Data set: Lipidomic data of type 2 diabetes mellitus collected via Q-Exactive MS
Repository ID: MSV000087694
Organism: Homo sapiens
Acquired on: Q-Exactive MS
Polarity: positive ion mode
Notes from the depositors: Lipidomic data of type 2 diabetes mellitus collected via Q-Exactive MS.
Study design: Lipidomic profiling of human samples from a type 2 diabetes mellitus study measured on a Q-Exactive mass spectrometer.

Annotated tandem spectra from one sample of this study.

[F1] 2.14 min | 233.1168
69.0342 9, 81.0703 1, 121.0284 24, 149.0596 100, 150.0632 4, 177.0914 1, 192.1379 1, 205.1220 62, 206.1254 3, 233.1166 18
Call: The ion is C14H17O3+. Likely class: Organooxygen compounds. Estimated probability 1.00.
Peak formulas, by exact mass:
- 233.1166 = C14H17O3+ precursor
- 205.1220 = C13H17O2+ (CO lost)
- 149.0596 = C9H9O2+ (C5H8O lost)
- 121.0284 = C7H5O2+
- 69.0342 = C4H5O+

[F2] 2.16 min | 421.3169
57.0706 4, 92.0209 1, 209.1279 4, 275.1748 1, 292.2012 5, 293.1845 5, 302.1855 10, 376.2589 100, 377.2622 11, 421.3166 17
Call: No annotation.

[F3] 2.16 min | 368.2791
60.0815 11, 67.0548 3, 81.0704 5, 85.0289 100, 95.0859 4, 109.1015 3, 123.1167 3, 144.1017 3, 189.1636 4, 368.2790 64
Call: CAR 14:2, C21H37NO4, [M+H]+; acylcarnitine by its class-specific fragments.
Peak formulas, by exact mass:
- 368.2790 = C21H38NO4+ precursor
- 85.0289 = C4H5O2+
- 81.0704 = C6H9+
- 60.0815 = C3H10N+

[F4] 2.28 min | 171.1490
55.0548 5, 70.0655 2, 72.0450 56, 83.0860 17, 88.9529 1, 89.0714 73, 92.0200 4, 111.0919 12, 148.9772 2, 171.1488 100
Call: Likely formula C9H18N2O ([M+H]+, ion C9H19N2O+). Estimated probability 0.92.
Chance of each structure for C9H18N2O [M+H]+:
- 3-Cyclohexyl-1,1-dimethylurea, CN(C)C(=O)NC1CCCCC1, p=28%
- none of these, p=72%
Peak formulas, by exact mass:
- 171.1488 = C9H19N2O+ precursor
- 111.0919 = C6H11N2+ (C3H8O lost)
- 89.0714 = C3H9N2O+ (C6H10 lost)
- 83.0860 = C6H11+ (C3H8N2O lost)
- 72.0450 = C3H6NO+ (C6H13N lost)
- 55.0548 = C4H7+

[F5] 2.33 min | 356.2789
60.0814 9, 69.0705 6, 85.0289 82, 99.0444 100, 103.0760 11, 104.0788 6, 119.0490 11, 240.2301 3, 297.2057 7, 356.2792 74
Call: Level 3: CAR 13:1 | C20H37NO4 | [M+H]+.
Peak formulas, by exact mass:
- 356.2792 = C20H38NO4+ precursor
- 119.0490 = C8H7O+
- 103.0760 = C5H11O2+
- 99.0444 = C5H7O2+
- 85.0289 = C4H5O2+
- 69.0705 = C5H9+
- 60.0814 = C3H10N+

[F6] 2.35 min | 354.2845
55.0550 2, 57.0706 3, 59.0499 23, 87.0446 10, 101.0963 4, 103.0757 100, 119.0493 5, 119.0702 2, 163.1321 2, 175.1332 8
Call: Likely formula C17H36O6 ([M+NH4]+, ion C17H40NO6+). Estimated probability 0.94.
Chance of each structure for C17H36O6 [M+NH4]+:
- CCCCOCCOCCOCOCCOCCOCCCC, p=42%
- none of these, p=58%
Peak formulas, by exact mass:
- 175.1332 = C9H19O3+
- 119.0493 = C8H7O+
- 103.0757 = C5H11O2+
- 101.0963 = C6H13O+
- 87.0446 = C4H7O2+
- 59.0499 = C3H7O+

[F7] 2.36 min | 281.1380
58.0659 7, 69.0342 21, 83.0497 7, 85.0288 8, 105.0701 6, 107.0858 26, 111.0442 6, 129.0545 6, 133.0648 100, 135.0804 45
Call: The ion is C15H21O5+. Estimated probability 0.98.
Peak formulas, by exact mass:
- 135.0804 = C9H11O+
- 133.0648 = C9H9O+
- 129.0545 = C6H9O3+
- 111.0442 = C6H7O2+
- 107.0858 = C8H11+
- 105.0701 = C8H9+
- 85.0288 = C4H5O2+
- 83.0497 = C5H7O+
- 69.0342 = C4H5O+

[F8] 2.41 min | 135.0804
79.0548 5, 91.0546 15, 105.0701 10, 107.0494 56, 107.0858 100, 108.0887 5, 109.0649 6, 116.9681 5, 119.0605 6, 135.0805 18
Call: The ion is C9H11O+. Estimated probability 1.00.
Peak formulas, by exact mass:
- 135.0805 = C9H11O+ precursor
- 109.0649 = C7H9O+ (C2H2 lost)
- 107.0858 = C8H11+ (CO lost)
- 107.0494 = C7H7O+ (C2H4 lost)
- 105.0701 = C8H9+ (CH2O lost)
- 91.0546 = C7H7+ (C2H4O lost)
- 79.0548 = C6H7+ (C3H4O lost)

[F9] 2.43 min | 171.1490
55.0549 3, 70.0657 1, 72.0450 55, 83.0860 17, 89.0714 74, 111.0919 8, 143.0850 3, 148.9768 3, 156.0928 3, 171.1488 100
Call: Likely formula C9H18N2O ([M+H]+, ion C9H19N2O+). Estimated probability 0.92.
Chance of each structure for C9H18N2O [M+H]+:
- 3-Cyclohexyl-1,1-dimethylurea, CN(C)C(=O)NC1CCCCC1, p=28%
- none of these, p=72%
Peak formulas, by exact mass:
- 171.1488 = C9H19N2O+ precursor
- 111.0919 = C6H11N2+ (C3H8O lost)
- 89.0714 = C3H9N2O+ (C6H10 lost)
- 83.0860 = C6H11+ (C3H8N2O lost)
- 72.0450 = C3H6NO+ (C6H13N lost)
- 55.0549 = C4H7+

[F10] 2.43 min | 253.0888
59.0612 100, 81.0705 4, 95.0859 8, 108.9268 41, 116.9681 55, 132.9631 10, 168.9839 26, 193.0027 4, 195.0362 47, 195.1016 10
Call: No confident match or formula.

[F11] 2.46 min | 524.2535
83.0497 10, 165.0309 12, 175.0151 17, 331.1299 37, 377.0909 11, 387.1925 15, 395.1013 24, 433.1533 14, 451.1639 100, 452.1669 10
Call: Unknown.

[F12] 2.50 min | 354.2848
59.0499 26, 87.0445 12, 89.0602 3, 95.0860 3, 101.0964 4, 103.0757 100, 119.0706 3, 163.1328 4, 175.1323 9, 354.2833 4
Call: Likely formula C17H36O6 ([M+NH4]+, ion C17H40NO6+). Estimated probability 0.95.
Chance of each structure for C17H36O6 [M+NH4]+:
- CCCCOCCOCCOCOCCOCCOCCCC, p=42%
- none of these, p=58%
Peak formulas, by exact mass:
- 354.2833 = C17H40NO6+ precursor
- 103.0757 = C5H11O2+
- 101.0964 = C6H13O+
- 87.0445 = C4H7O2+
- 59.0499 = C3H7O+

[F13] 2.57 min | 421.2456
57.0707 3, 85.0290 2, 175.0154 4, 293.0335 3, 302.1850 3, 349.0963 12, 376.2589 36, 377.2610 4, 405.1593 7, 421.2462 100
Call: Unassigned.

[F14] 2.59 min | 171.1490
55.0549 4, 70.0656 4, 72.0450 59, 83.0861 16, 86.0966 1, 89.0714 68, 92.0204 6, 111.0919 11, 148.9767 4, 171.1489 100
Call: Likely formula C9H18N2O ([M+H]+, ion C9H19N2O+). Estimated probability 0.92.
Chance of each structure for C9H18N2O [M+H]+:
- 3-Cyclohexyl-1,1-dimethylurea, CN(C)C(=O)NC1CCCCC1, p=28%
- none of these, p=72%
Peak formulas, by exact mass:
- 171.1489 = C9H19N2O+ precursor
- 111.0919 = C6H11N2+ (C3H8O lost)
- 89.0714 = C3H9N2O+ (C6H10 lost)
- 83.0861 = C6H11+ (C3H8N2O lost)
- 72.0450 = C3H6NO+ (C6H13N lost)
- 70.0656 = C4H8N+
- 55.0549 = C4H7+

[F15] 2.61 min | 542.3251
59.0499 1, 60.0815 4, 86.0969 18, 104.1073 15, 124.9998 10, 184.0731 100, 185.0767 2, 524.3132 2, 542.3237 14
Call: lysophosphatidylcholine; LPC 20:5; C28H48NO7P; [M+H]+.
Peak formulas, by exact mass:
- 542.3237 = C28H49NO7P+ precursor
- 184.0731 = C5H15NO4P+
- 124.9998 = C2H6O4P+
- 104.1073 = C5H14NO+
- 86.0969 = C5H12N+
- 60.0815 = C3H10N+

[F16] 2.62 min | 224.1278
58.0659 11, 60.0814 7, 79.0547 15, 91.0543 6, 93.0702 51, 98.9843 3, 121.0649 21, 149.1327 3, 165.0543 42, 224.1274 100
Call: The ion is C12H18NO3+. Estimated probability 1.00.
Chance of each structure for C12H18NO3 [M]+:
- tyrosine betaine, C[N+](C)(C)C(Cc1ccc(O)cc1)C(=O)O, p=10%
- C[N+](C)(C)CC(OC(=O)O)c1ccccc1 (in silico), p=5%
- none of these, p=85%
Peak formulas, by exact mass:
- 224.1274 = C12H18NO3+ precursor
- 165.0543 = C9H9O3+ (C3H9N lost)
- 149.1327 = C11H17+ (CHNO3 lost)
- 121.0649 = C8H9O+
- 93.0702 = C7H9+
- 91.0543 = C7H7+
- 79.0547 = C6H7+
- 60.0814 = C3H10N+
- 58.0659 = C3H8N+

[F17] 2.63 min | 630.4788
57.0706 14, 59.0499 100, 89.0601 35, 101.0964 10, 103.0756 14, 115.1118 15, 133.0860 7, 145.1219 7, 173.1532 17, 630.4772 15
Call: Likely formula C31H64O11 ([M+NH4]+, ion C31H68NO11+). Estimated probability 0.94.
Peak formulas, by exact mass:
- 630.4772 = C31H68NO11+ precursor
- 173.1532 = C10H21O2+
- 145.1219 = C8H17O2+
- 133.0860 = C6H13O3+
- 115.1118 = C7H15O+
- 103.0756 = C5H11O2+
- 101.0964 = C6H13O+
- 89.0601 = C4H9O2+
- 59.0499 = C3H7O+
- 57.0706 = C4H9+

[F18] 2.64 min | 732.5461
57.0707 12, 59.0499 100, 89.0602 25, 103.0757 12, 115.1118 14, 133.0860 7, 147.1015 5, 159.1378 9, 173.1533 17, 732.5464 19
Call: Likely formula C36H74O13 ([M+NH4]+, ion C36H78NO13+). Likely class: Organooxygen compounds. Estimated probability 0.92.
Peak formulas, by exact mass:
- 732.5464 = C36H78NO13+ precursor
- 173.1533 = C10H21O2+
- 159.1378 = C9H19O2+
- 147.1015 = C7H15O3+
- 133.0860 = C6H13O3+
- 115.1118 = C7H15O+
- 103.0757 = C5H11O2+
- 89.0602 = C4H9O2+
- 59.0499 = C3H7O+
- 57.0707 = C4H9+

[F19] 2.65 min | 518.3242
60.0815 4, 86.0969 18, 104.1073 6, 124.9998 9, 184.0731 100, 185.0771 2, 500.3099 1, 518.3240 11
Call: lysophosphatidylcholine; LPC 18:3; C26H48NO7P; [M+H]+.
Peak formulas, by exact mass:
- 518.3240 = C26H49NO7P+ precursor
- 184.0731 = C5H15NO4P+
- 124.9998 = C2H6O4P+
- 104.1073 = C5H14NO+
- 86.0969 = C5H12N+

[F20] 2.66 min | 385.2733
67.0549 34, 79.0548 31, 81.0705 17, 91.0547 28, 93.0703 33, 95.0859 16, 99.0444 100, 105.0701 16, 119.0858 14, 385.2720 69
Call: No annotation.

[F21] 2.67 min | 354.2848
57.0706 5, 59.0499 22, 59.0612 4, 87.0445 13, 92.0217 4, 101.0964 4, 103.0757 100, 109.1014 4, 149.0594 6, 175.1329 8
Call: Likely formula C17H36O6 ([M+NH4]+, ion C17H40NO6+). Estimated probability 0.93.
Chance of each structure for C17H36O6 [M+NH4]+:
- CCCCOCCOCCOCOCCOCCOCCCC, p=41%
- none of these, p=59%
Peak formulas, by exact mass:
- 175.1329 = C9H19O3+
- 103.0757 = C5H11O2+
- 87.0445 = C4H7O2+
- 59.0499 = C3H7O+
- 57.0706 = C4H9+

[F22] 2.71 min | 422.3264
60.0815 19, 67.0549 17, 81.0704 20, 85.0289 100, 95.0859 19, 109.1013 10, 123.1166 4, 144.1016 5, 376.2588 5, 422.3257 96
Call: Lipid: CAR 18:3 (C25H43NO4, [M+H]+). Double-bond position and branching are not determined.
Peak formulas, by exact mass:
- 422.3257 = C25H44NO4+ precursor
- 144.1016 = C7H14NO2+
- 123.1166 = C9H15+
- 109.1013 = C8H13+
- 95.0859 = C7H11+
- 85.0289 = C4H5O2+
- 81.0704 = C6H9+
- 67.0549 = C5H7+
- 60.0815 = C3H10N+

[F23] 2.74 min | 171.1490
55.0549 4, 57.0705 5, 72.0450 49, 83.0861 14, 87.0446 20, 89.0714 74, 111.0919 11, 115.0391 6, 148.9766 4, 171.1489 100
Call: Likely formula C9H18N2O ([M+H]+, ion C9H19N2O+). Estimated probability 0.90.
Chance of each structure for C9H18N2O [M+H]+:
- 3-Cyclohexyl-1,1-dimethylurea, CN(C)C(=O)NC1CCCCC1, p=28%
- none of these, p=72%
Peak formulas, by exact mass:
- 171.1489 = C9H19N2O+ precursor
- 111.0919 = C6H11N2+ (C3H8O lost)
- 89.0714 = C3H9N2O+ (C6H10 lost)
- 83.0861 = C6H11+ (C3H8N2O lost)
- 72.0450 = C3H6NO+ (C6H13N lost)
- 57.0705 = C4H9+
- 55.0549 = C4H7+

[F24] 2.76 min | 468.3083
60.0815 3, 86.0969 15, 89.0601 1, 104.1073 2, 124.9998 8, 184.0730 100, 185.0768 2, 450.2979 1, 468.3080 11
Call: LPC 14:0, C22H46NO7P, [M+H]+; lysophosphatidylcholine by its class-specific fragments. Branching and the place of the chain on the backbone are not determined.
Peak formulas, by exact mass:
- 468.3080 = C22H47NO7P+ precursor
- 184.0730 = C5H15NO4P+
- 124.9998 = C2H6O4P+
- 86.0969 = C5H12N+

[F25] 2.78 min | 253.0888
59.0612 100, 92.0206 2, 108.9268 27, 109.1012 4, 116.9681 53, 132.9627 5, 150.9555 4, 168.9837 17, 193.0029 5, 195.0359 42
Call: No annotation.

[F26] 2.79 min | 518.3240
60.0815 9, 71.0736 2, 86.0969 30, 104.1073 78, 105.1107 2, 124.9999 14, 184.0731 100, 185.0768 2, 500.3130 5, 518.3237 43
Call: lysophosphatidylcholine; LPC 18:3; C26H48NO7P; [M+H]+. Double-bond position and branching are not determined.
Peak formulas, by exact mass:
- 518.3237 = C26H49NO7P+ precursor
- 184.0731 = C5H15NO4P+
- 124.9999 = C2H6O4P+
- 104.1073 = C5H14NO+
- 86.0969 = C5H12N+
- 60.0815 = C3H10N+

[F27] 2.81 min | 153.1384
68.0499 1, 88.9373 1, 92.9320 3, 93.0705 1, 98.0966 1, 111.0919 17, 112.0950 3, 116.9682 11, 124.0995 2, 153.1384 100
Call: The ion is C9H17N2+. Estimated probability 0.99.
Peak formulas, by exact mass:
- 153.1384 = C9H17N2+ precursor
- 111.0919 = C6H11N2+ (C3H6 lost)
- 98.0966 = C6H12N+ (C3H5N lost)
- 93.0705 = C7H9+ (C2H8N2 lost)
- 68.0499 = C4H6N+ (C5H11N lost)

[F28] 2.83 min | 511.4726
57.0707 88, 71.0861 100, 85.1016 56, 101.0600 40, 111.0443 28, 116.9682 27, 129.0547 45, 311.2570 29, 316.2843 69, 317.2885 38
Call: The ion is C32H63O4+. Estimated probability 0.99.
Peak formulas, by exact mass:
- 129.0547 = C6H9O3+
- 111.0443 = C6H7O2+
- 101.0600 = C5H9O2+
- 85.1016 = C6H13+
- 71.0861 = C5H11+
- 57.0707 = C4H9+

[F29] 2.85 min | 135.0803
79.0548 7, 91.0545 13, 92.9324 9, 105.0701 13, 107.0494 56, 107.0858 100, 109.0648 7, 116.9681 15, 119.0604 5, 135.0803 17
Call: The ion is C9H11O+. May be an in-source fragment. Estimated probability 1.00.
Peak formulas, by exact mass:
- 135.0803 = C9H11O+ precursor
- 109.0648 = C7H9O+ (C2H2 lost)
- 107.0858 = C8H11+ (CO lost)
- 107.0494 = C7H7O+ (C2H4 lost)
- 105.0701 = C8H9+ (CH2O lost)
- 91.0545 = C7H7+ (C2H4O lost)
- 79.0548 = C6H7+ (C3H4O lost)

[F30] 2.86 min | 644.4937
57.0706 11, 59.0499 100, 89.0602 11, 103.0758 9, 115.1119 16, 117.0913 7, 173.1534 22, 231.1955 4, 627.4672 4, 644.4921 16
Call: Likely formula C32H66O11 ([M+NH4]+, ion C32H70NO11+). Estimated probability 0.90.
Peak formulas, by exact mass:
- 644.4921 = C32H70NO11+ precursor
- 231.1955 = C13H27O3+
- 173.1534 = C10H21O2+
- 117.0913 = C6H13O2+
- 115.1119 = C7H15O+
- 103.0758 = C5H11O2+
- 89.0602 = C4H9O2+
- 59.0499 = C3H7O+
- 57.0706 = C4H9+
